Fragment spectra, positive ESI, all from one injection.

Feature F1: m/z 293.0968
86.0611	81 <C4H8NO+>
88.0410	29 <C3H6NO2+>
102.0559	56 <C4H8NO2+>
104.0715	26 <C4H10NO2+>
114.0547	271 <C5H8NO2+>
132.0651	999 <C5H10NO3+>
133.0685	53
160.0596	275 <C6H10NO4+>
161.0621	22
Interpretation: Putatively EDTA (C10H16N2O8, [M+H]+): O=C(O)CN(CCN(CC(=O)O)CC(=O)O)CC(=O)O. Compound class: Carboxylic acids and derivatives. Eluted at 0.3 min.

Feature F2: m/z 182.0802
91.0552	999 <C7H7+ benzyl/tropylium>
92.0585	106
95.0498	378 <C6H7O+>
107.0489	340 <C7H7O+ hydroxybenzyl>
118.0646	81
119.0486	673 <C8H7O+>
120.0522	88
123.0440	453 <C7H7O2+>
136.0748	556 <C8H10NO+ tyrosine immonium>
147.0426	48
Interpretation: Neutral formula C9H11NO3 ([M+H]+); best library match Tyrosine, SMILES O=C(O)C(N)Cc1ccc(O)cc1. Regioisomers cannot be ruled out by MS2. Compound class: Organic acids and derivatives > Carboxylic acids and derivatives. Eluted at 0.3 min.

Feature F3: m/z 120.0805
77.0407	54
78.0420	34
91.0556	300 <C7H7+>
93.0736	69
102.0467	147
103.0546	999 <C8H7+>
103.0764	37
104.0570	80
118.0640	112
120.0801	58 <C8H10N+ (precursor)>
Interpretation: Composition C8H10N+; not identified further. Estimated probability 1.00. Eluted at 0.4 min.

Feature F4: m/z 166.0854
77.0397	29
91.0552	110 <C7H7+ benzyl/tropylium>
93.0703	49 <C7H9+>
102.0468	26
103.0544	999 <C8H7+>
104.0580	100
118.0655	29
119.0724	32
120.0804	926 <C8H10N+ phenylalanine immonium>
121.0837	109
Interpretation: Level 2: Phenylalanine | C9H11NO2 | [M+H]+ | NC(Cc1ccccc1)C(=O)O. Belongs to Organic acids and derivatives > Carboxylic acids and derivatives. Eluted at 0.5 min.

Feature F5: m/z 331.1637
103.0550	102 <C8H7+>
107.0504	29
120.0803	999 <C8H10N+>
121.0833	122
131.0490	30
136.0390	51 <C7H6NO2+>
140.0348	29
149.0582	304 <C9H9O2+>
166.0853	286 <C9H12NO2+>
Interpretation: Composition C18H23N2O4+; not identified further. Likely class: Carboxylic acids and derivatives. Estimated probability 1.00. Eluted at 0.5 min.
Structure candidates for C9H11NO2 [2M+H]+, most likely first: Phenylalanine, NC(Cc1ccccc1)C(=O)O, p=0.30; not listed, p=0.70

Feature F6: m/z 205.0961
115.0542	261 <C9H7+>
117.0581	189
118.0650	999 <C8H8N+>
130.0644	196 <C9H8N+ indolylmethyl (quinolinium)>
132.0802	253 <C9H10N+>
142.0645	270 <C10H8N+>
143.0721	555
144.0795	377 <C10H10N+>
146.0594	561 <C9H8NO+>
170.0593	183 <C11H8NO+>
Interpretation: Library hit: Tryptophan; C11H12N2O2; [M+H]+; NC(Cc1c[nH]c2ccccc12)C(=O)O. Belongs to Organoheterocyclic compounds / Indoles and derivatives. Eluted at 0.8 min.

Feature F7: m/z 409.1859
118.0640	21
132.0802	22
144.0802	69 <C10H10N+>
146.0592	257 <C9H8NO+>
147.0609	27
159.0902	55 <C10H11N2+>
170.0584	38
188.0696	999
189.0724	109
205.0964	78 <C11H13N2O2+>
Interpretation: Composition C22H25N4O4+; not identified further. Likely class: Indoles and derivatives. Estimated probability 0.99. Eluted at 0.8 min.
Structure candidates for C11H12N2O2 [2M+H]+, most likely first: Tryptophan, NC(Cc1c[nH]c2ccccc12)C(=O)O, p=0.30; not listed, p=0.70

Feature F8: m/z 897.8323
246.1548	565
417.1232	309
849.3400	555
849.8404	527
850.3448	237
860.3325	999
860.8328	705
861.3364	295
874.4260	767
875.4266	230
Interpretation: Unknown. Eluted at 2.9 min.

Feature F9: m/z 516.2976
126.0212	895 <C2H8NO3S+>
159.1166	477 <C12H15+>
161.1320	571 <C12H17+>
199.1485	396 <C15H19+>
213.1596	303
319.2416	551 <C24H31+>
337.2523	999 <C24H33O+>
355.2619	331 <C24H35O2+>
462.2682	675 <C26H40NO4S+>
480.2800	280 <C26H42NO5S+>
Interpretation: Ion C26H46NO7S+, likely [M+H]+ of C26H45NO7S; structure open. Likely class: Steroids and steroid derivatives. Estimated probability 0.95. Eluted at 4.0 min.
Structure candidates for C26H45NO7S [M+H]+, most likely first: taurohyocholic acid, CC(CCC(=O)NCCS(=O)(=O)O)C1CCC2C3C(O)C(O)C4CC(O)CCC4(C)C3CCC12C, p=0.30; CC(CCC(=O)NCCS(=O)(=O)O)C1CCC2C3(O)CCC4CC(O)CCC4(C)C3CC(O)C12C, p=0.05; CC(CCC(=O)NCCS(=O)(=O)O)C1CCC2C3CC(O)C4CC(O)CCC4(C)C3CC(O)C12C, p=0.03; not listed, p=0.62

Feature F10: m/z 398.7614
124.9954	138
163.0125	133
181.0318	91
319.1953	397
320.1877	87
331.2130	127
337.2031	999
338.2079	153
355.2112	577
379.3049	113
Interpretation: No confident match or formula. Eluted at 5.8 min.

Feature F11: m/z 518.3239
104.1074	116 <C5H14NO+>
124.9992	48 <C2H6O4P+>
184.0724	999
185.0753	58
258.1083	27
335.2566	20
500.3126	43 <C26H47NO6P+>
518.3229	125 <C26H49NO7P+ (precursor)>
Interpretation: [M+H]+ of LPC 18:3, C26H48NO7P (rule-based lipid annotation). Eluted at 6.0 min.

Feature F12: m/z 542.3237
86.0975	26
104.1074	140 <C5H14NO+>
124.9995	62 <C2H6O4P+>
184.0724	999
185.0758	55
258.1084	22
524.3139	31
542.3231	110 <C28H49NO7P+ (precursor)>
Interpretation: Level 3: LPC 20:5 | C28H48NO7P | [M+H]+. Eluted at 6.0 min.

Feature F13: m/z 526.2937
93.0706	76 <C7H9+>
105.0702	74 <C8H9+>
107.0863	66 <C8H11+>
117.0698	74 <C9H9+>
119.0856	112 <C9H11+>
131.0846	99 <C10H11+>
133.1002	64 <C10H13+>
145.1002	87 <C11H13+>
385.2728	999
386.2763	232
Interpretation: lysophosphatidylethanolamine; LPE 22:6; C27H44NO7P; [M+H]+. Eluted at 6.2 min.

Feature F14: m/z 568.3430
104.1078	146 <C5H14NO+>
125.0001	51 <C2H6O4P+>
184.0735	999
185.0768	54
258.1107	21
507.2485	34
550.3321	37
568.3421	127 <C30H51NO7P+ (precursor)>
Interpretation: Fragments are those of a lysophosphatidylcholine. Mass fits LPC 22:6, C30H50NO7P, as [M+H]+. Double-bond position and branching are not determined. Eluted at 6.3 min.

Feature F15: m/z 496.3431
86.0980	40 <C5H12N+>
125.0005	113 <C2H6O4P+>
184.0745	999
185.0769	116
313.2750	29
Interpretation: Composition C24H51NO7P+; not identified further. Estimated probability 0.99. Eluted at 6.4 min.

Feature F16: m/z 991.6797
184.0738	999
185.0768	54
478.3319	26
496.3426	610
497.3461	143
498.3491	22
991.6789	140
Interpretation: Composition C48H101N2O14P2+; not identified further. Likely class: Glycerophospholipids. Estimated probability 0.98. Eluted at 6.4 min.

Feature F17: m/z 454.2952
155.0102	22
239.2370	23
282.2805	183 <C18H36NO+>
283.2837	50
313.2744	999 <C19H37O3+>
314.2772	194
Interpretation: Level 3: LPE 16:0 | C21H44NO7P | [M+H]+. Eluted at 6.5 min.

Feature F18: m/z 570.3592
104.1080	139 <C5H14NO+>
125.0009	45 <C2H6O4P+>
184.0737	999
185.0771	55
258.1108	24
552.3466	36
570.3588	110 <C30H53NO7P+ (precursor)>
Interpretation: Level 3: LPC 22:5 | C30H52NO7P | [M+H]+. Eluted at 6.5 min.

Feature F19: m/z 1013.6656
104.1084	306 <C5H14NO+>
459.2522	351
460.2570	77
496.3433	84
518.3266	999
519.3310	237
520.3389	67
1010.6547	55
1011.1584	115
1013.6650	155 <C48H100N2NaO14P2+ (precursor)>
Interpretation: Composition C48H100N2NaO14P2+; not identified further. Likely class: Glycerophospholipids. Estimated probability 0.95. Eluted at 6.5 min.

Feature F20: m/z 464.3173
84.0846	138
98.9848	165 <H4O4P+>
109.1013	112 <C8H13+>
155.0096	95 <C3H8O5P+>
184.0741	130
292.3027	999 <C20H38N+>
293.3046	255
310.3128	449 <C20H40NO+>
390.2776	136 <C20H41NO4P+>
446.3029	126 <C23H45NO5P+>
Interpretation: Ion C23H47NO6P+, likely [M+H]+ of C23H46NO6P; structure open. Likely class: Glycerophospholipids. Estimated probability 0.94. Eluted at 6.8 min.
Structure candidates for C23H46NO6P [M+H]+, most likely first: CCCCCC=CCC=CCCCCCCCCNCCOP(=O)(O)OCC(O)CO (in silico), p=0.14; not listed, p=0.86

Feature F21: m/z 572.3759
86.0980	34
104.1082	163 <C5H14NO+>
124.9987	31
184.0738	999
185.0771	60
389.3088	21
554.3633	45 <C30H53NO6P+>
572.3752	121 <C30H55NO7P+ (precursor)>
Interpretation: lysophosphatidylcholine; LPC 22:4; C30H54NO7P; [M+H]+. Double-bond position and branching are not determined. Eluted at 6.8 min.

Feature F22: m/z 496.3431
86.0979	45 <C5H12N+>
104.1078	110 <C5H14NO+>
124.9999	69 <C2H6O4P+>
184.0738	999
185.0779	46
258.1086	31
313.2716	21
478.3248	65 <C24H49NO6P+>
496.3434	102 <C24H51NO7P+ (precursor)>
Interpretation: LPC 16:0, C24H50NO7P, [M+H]+; lysophosphatidylcholine by its class-specific fragments. Eluted at 6.9 min.

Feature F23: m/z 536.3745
104.1077	145 <C5H14NO+>
125.0005	74 <C2H6O4P+>
184.0740	999
185.0759	40
353.3055	29
518.3680	27
536.3740	116 <C27H55NO7P+ (precursor)>
Interpretation: Level 3: LPC 19:1 | C27H54NO7P | [M+H]+. Eluted at 7.0 min.

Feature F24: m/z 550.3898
104.1080	141 <C5H14NO+>
125.0005	43 <C2H6O4P+>
184.0736	999
185.0770	56
258.1109	29
367.3225	26
532.3787	42 <C28H55NO6P+>
550.3898	152 <C28H57NO7P+ (precursor)>
Interpretation: [M+H]+ of LPC 20:1, C28H56NO7P (rule-based lipid annotation). Eluted at 7.3 min.

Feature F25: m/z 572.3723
104.1074	185 <C5H14NO+>
146.9815	249 <C2H5NaO4P+>
337.2045	31
367.3206	142
368.3255	39
469.2694	58 <C23H43NaO6P+>
513.2974	999 <C25H47NaO7P+>
514.3013	330
515.3021	42
572.3699	80 <C28H56NNaO7P+ (precursor)>
Interpretation: Ion C28H56NNaO7P+, likely [M+Na]+ of C28H56NO7P; structure open. Estimated probability 0.99. Eluted at 7.3 min.

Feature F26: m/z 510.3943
86.0981	50 <C5H12N+>
104.1078	569 <C5H14NO+>
105.1111	48
125.0005	250 <C2H6O4P+>
181.0257	40
184.0734	999
185.0772	52
240.1015	22
508.3777	39
510.3958	459 <C26H57NO6P+ (precursor)>
Interpretation: LPC O-18:0, C26H56NO6P, [M+H]+ (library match). The spectrum gives chain length, not branching or attachment site. Eluted at 7.4 min.

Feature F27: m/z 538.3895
104.1080	120 <C5H14NO+>
125.0004	39
184.0736	999
185.0770	55
258.1109	28
355.3216	42 <C22H43O3+>
520.3788	49 <C27H55NO6P+>
538.3890	160 <C27H57NO7P+ (precursor)>
Interpretation: LPC 19:0, C27H56NO7P, [M+H]+; lysophosphatidylcholine by its class-specific fragments. Branching and the place of the chain on the backbone are not determined. Eluted at 7.5 min.

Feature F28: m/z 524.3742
104.1083	123 <C5H14NO+>
124.9980	34
163.0126	25
184.0732	999
185.0743	57
337.2058	24
478.3325	40
479.3366	35
506.3622	34
524.3722	130 <C26H55NO7P+ (precursor)>
Interpretation: Level 3: LPC 18:0 | C26H54NO7P | [M+H]+. Eluted at 7.6 min.

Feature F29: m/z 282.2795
95.0875	433 <C7H11+>
97.0644	410 <C6H9O+>
107.0865	464 <C8H11+>
109.1010	426 <C8H13+>
121.1015	672 <C9H13+>
135.1174	571 <C10H15+>
149.1322	348 <C11H17+>
240.2692	999 <C16H34N+>
247.2428	358 <C18H31+>
282.2797	413 <C18H36NO+ (precursor)>
Interpretation: Composition C18H36NO+; not identified further. Likely class: Fatty Acyls. Estimated probability 1.00. Eluted at 7.9 min.

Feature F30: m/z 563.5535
111.1174	69 <C8H15+>
114.0912	76 <C6H12NO+>
121.1023	89 <C9H13+>
135.1172	121 <C10H15+>
142.1233	71 <C8H16NO+>
149.1335	94 <C11H17+>
247.2419	272 <C18H31+>
265.2532	276 <C18H33O+>
282.2796	999 <C18H36NO+>
283.2838	155
Interpretation: Composition C36H71N2O2+; not identified further. Likely class: Fatty Acyls. Estimated probability 1.00. Eluted at 7.9 min.

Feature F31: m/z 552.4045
104.1076	132 <C5H14NO+>
125.0000	39
184.0734	999
185.0770	47
258.1098	30
369.3375	32
534.3936	41 <C28H57NO6P+>
552.4045	151 <C28H59NO7P+ (precursor)>
Interpretation: [M+H]+ of LPC 20:0, C28H58NO7P (rule-based lipid annotation). The spectrum gives chain length, not branching or attachment site. Eluted at 7.9 min.

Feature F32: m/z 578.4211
104.1081	110 <C5H14NO+>
184.0735	999
185.0758	34
258.1112	30
395.3514	24
560.4111	30
578.4238	176 <C30H61NO7P+ (precursor)>
Interpretation: Fragments are those of a lysophosphatidylcholine. Mass fits LPC 22:1, C30H60NO7P, as [M+H]+. Double-bond position and branching are not determined. Eluted at 8.0 min.

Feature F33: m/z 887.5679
109.1026	63 <C8H13+>
184.0724	234
203.1796	101 <C15H23+>
269.2255	67 <C20H29+>
341.3062	510 <C21H41O3+>
342.3097	119
626.5253	63
627.5380	999 <C41H71O4+>
628.5427	503
629.5483	160
Interpretation: Ion C47H84O13P+, likely [M+H]+ of C47H83O13P; structure open. Likely class: Glycerophospholipids. Estimated probability 0.96. Eluted at 8.0 min.

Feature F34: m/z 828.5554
146.9823	400 <C2H5NaO4P+>
184.0733	381
623.5076	175
645.4885	999
646.4919	381
647.4979	106
769.4817	565 <C43H71NaO8P+>
770.4856	269
771.4907	78
828.5558	559 <C46H80NNaO8P+ (precursor)>
Interpretation: Composition C46H80NNaO8P+; not identified further. Estimated probability 0.98. Eluted at 8.4 min.

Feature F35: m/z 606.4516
104.1086	117 <C5H14NO+>
125.0018	31
184.0736	999
185.0766	100
258.1076	53
423.3842	25
588.4331	30
606.4503	167 <C32H65NO7P+ (precursor)>
Interpretation: Lipid: LPC 24:1 (C32H64NO7P, [M+H]+). Eluted at 8.9 min.

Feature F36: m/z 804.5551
146.9820	292 <C2H5NaO4P+>
184.0734	999
185.0756	63
621.4884	393
622.4924	143
623.5037	122
745.4822	226 <C41H71NaO8P+>
746.4834	89
747.4950	107 <C41H73NaO8P+>
804.5559	213 <C44H80NNaO8P+ (precursor)>
Interpretation: Composition C44H80NNaO8P+; not identified further. Estimated probability 0.98. Eluted at 9.2 min.

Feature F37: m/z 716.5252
184.0731	455
239.2352	68 <C16H31O+>
263.2367	60 <C18H31O+>
306.2775	52 <C20H36NO+>
313.2729	63 <C19H37O3+>
337.2792	49
538.5154	63
575.5052	999 <C37H67O4+>
576.5079	439
577.5161	100
Interpretation: Composition C39H75NO8P+; not identified further. Likely class: Glycerophospholipids. Estimated probability 1.00. Eluted at 9.4 min.

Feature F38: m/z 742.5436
124.9995	25
184.0733	999
185.0762	43
263.2371	35
264.2688	29
308.2938	24
337.2731	30
601.5217	551 <C39H69O4+>
602.5247	212
603.5286	66
Interpretation: Composition C41H77NO8P+; not identified further. Likely class: Glycerophospholipids. Estimated probability 0.99. Eluted at 9.5 min.

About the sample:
Organism: Mus musculus
Acquired on: impact
Sample: health: colorectal cancer; method: C18 RP-UHPLC, Bruker Maxis Impact, positive ESI; extract: methanol-water (1:1); material: caecum tissue
Title: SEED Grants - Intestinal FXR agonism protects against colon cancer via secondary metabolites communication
Tags: SEED Grants, Mouse, GNPS, Metabolomics
MassIVE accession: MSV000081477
